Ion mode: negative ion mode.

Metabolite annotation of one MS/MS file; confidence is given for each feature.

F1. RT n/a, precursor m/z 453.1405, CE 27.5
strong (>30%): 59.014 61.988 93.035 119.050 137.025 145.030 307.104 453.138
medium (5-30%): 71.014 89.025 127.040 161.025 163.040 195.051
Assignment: Composition C21H25O11-; not identified further. Estimated probability 0.99.
Peak assignments: m/z 59.014 C2H3O2-; m/z 71.014 C3H3O2-; m/z 89.025 C3H5O3-; m/z 93.035 C6H5O-; m/z 119.050 C8H7O-; m/z 127.040 C6H7O3-; m/z 137.025 C7H5O3-; m/z 145.030 C9H5O2-; m/z 161.025 C9H5O3-; m/z 163.040 C9H7O3-; m/z 195.051 C6H11O7-; m/z 307.104 C12H19O9-; m/z 453.138 C21H25O11- precursor

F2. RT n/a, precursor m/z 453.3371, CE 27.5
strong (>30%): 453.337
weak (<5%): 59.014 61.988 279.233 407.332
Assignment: Composition C30H45O3-; not identified further. Likely class: Prenol lipids. Estimated probability 1.00.
Peak assignments: m/z 59.014 C2H3O2-; m/z 279.233 C18H31O2-; m/z 407.332 C29H43O-; m/z 453.337 C30H45O3- precursor

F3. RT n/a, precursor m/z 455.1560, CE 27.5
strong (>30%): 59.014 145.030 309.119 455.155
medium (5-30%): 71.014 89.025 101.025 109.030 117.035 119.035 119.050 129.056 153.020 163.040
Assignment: Composition C21H27O11-; not identified further. Estimated probability 1.00.
Peak assignments: m/z 59.014 C2H3O2-; m/z 71.014 C3H3O2-; m/z 89.025 C3H5O3-; m/z 101.025 C4H5O3-; m/z 109.030 C6H5O2-; m/z 117.035 C8H5O-; m/z 119.035 C4H7O4-; m/z 119.050 C8H7O-; m/z 129.056 C6H9O3-; m/z 145.030 C9H5O2-; m/z 153.020 C7H5O4-; m/z 163.040 C9H7O3-; m/z 309.119 C12H21O9-; m/z 455.155 C21H27O11- precursor

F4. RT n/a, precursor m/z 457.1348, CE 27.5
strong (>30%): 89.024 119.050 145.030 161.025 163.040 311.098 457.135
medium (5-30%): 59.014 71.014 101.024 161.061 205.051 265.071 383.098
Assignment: Composition C20H25O12-; not identified further. Estimated probability 1.00.
Peak assignments: m/z 59.014 C2H3O2-; m/z 71.014 C3H3O2-; m/z 89.024 C3H5O3-; m/z 101.024 C4H5O3-; m/z 119.050 C8H7O-; m/z 145.030 C9H5O2-; m/z 161.025 C9H5O3-; m/z 161.061 C10H9O2-; m/z 163.040 C9H7O3-; m/z 205.051 C11H9O4-; m/z 265.071 C13H13O6-; m/z 311.098 C11H19O10-; m/z 383.098 C17H19O10-; m/z 457.135 C20H25O12- precursor

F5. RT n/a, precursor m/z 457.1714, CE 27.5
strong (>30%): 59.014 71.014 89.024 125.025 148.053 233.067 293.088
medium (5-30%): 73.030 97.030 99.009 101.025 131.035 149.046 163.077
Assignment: C21H29O11-; most likely C21H30O11 as [M-H]-. No structure assigned. Likely class: Organooxygen compounds. Estimated probability 1.00.
Peak assignments: m/z 59.014 C2H3O2-; m/z 71.014 C3H3O2-; m/z 73.030 C3H5O2-; m/z 89.024 C3H5O3-; m/z 97.030 C5H5O2-; m/z 99.009 C4H3O3-; m/z 101.025 C4H5O3-; m/z 125.025 C6H5O3-; m/z 131.035 C5H7O4-; m/z 148.053 C9H8O2-•; m/z 149.046 C5H9O5-; m/z 163.077 C10H11O2-; m/z 233.067 C9H13O7-; m/z 293.088 C11H17O9-
Candidates for C21H30O11 [M-H]-, with the chance of each: 2-Methoxy-4-allylphenyl 6-O-apio-furanosyl-glucopyranoside, C=CCc1ccc(OC2OC(COC3OCC(O)(CO)C3O)C(O)C(O)C2O)c(OC)c1 (0.46); Gein, C=CCc1ccc(OC2OC(COC3OCC(O)C(O)C3O)C(O)C(O)C2O)c(OC)c1 (0.05); something else (0.49)
